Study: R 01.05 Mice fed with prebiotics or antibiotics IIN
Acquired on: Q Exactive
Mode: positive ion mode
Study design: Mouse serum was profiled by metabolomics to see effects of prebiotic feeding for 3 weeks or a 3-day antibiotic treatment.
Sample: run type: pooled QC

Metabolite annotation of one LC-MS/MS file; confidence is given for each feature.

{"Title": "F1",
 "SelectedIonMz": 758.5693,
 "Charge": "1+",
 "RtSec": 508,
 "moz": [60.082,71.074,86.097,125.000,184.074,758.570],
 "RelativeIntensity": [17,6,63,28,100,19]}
[M+H]+ of PC 34:2, C42H80NO8P (rule-based lipid annotation). Only the total of carbons and double bonds is known.
Assigned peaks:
  m/z 758.570 precursor
  m/z 184.074 C5H15NO4P+
  m/z 125.000 C2H6O4P+
  m/z 86.097 C5H12N+
  m/z 60.082 C3H10N+

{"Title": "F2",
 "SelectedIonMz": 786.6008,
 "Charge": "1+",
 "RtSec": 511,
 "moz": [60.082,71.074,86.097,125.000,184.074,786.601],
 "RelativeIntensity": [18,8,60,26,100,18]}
PC 36:2, C44H84NO8P, [M+H]+; phosphatidylcholine by its class-specific fragments. Only the total of carbons and double bonds is known.
Assigned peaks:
  m/z 786.601 precursor
  m/z 184.074 C5H15NO4P+
  m/z 125.000 C2H6O4P+
  m/z 86.097 C5H12N+
  m/z 60.082 C3H10N+

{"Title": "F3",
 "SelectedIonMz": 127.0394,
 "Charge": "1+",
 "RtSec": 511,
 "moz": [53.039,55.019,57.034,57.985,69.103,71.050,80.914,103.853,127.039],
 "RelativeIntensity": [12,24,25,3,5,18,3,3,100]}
Ion formula C6H7O3+; adduct and structure open. Likely class: Pyrans.
Assigned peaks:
  m/z 127.039 precursor
  m/z 71.050 C4H7O+ loss of C2O2
  m/z 57.034 C3H5O+ loss of C3H2O2
  m/z 55.019 C3H3O+ loss of C3H4O2
  m/z 53.039 C4H5+ loss of C2H2O3

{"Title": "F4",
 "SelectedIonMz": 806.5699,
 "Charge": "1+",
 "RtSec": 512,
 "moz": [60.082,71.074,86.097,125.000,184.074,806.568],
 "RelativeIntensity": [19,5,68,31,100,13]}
Level 3: PC 38:6 | C46H80NO8P | [M+H]+. Sum composition; the individual chains are not resolved.
Assigned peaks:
  m/z 806.568 precursor
  m/z 184.074 C5H15NO4P+
  m/z 125.000 C2H6O4P+
  m/z 86.097 C5H12N+
  m/z 60.082 C3H10N+

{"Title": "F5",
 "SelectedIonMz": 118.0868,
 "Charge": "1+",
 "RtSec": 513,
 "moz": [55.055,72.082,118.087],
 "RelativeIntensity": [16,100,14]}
Ion formula C5H12NO2+; adduct and structure open. Likely class: Carboxylic acids and derivatives.
Assigned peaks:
  m/z 118.087 precursor
  m/z 72.082 C4H10N+ loss of CH2O2
  m/z 55.055 C4H7+ loss of CH5NO2

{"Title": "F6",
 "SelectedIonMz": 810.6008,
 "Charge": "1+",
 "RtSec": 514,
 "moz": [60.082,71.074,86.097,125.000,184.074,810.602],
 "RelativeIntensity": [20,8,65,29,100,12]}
Level 3: PC 38:4 | C46H84NO8P | [M+H]+.
Assigned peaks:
  m/z 810.602 precursor
  m/z 184.074 C5H15NO4P+
  m/z 125.000 C2H6O4P+
  m/z 86.097 C5H12N+
  m/z 60.082 C3H10N+

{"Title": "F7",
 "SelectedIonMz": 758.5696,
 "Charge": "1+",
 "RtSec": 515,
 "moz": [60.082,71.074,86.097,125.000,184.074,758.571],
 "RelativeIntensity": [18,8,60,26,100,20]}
Lipid: PC 34:2 (C42H80NO8P, [M+H]+). Sum composition; the individual chains are not resolved.
Assigned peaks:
  m/z 758.571 precursor
  m/z 184.074 C5H15NO4P+
  m/z 125.000 C2H6O4P+
  m/z 86.097 C5H12N+
  m/z 60.082 C3H10N+

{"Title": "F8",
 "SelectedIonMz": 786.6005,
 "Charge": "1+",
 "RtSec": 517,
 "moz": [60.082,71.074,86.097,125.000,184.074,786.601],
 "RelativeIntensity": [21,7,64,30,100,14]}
phosphatidylcholine; PC 36:2; C44H84NO8P; [M+H]+.
Assigned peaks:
  m/z 786.601 precursor
  m/z 184.074 C5H15NO4P+
  m/z 125.000 C2H6O4P+
  m/z 86.097 C5H12N+
  m/z 60.082 C3H10N+
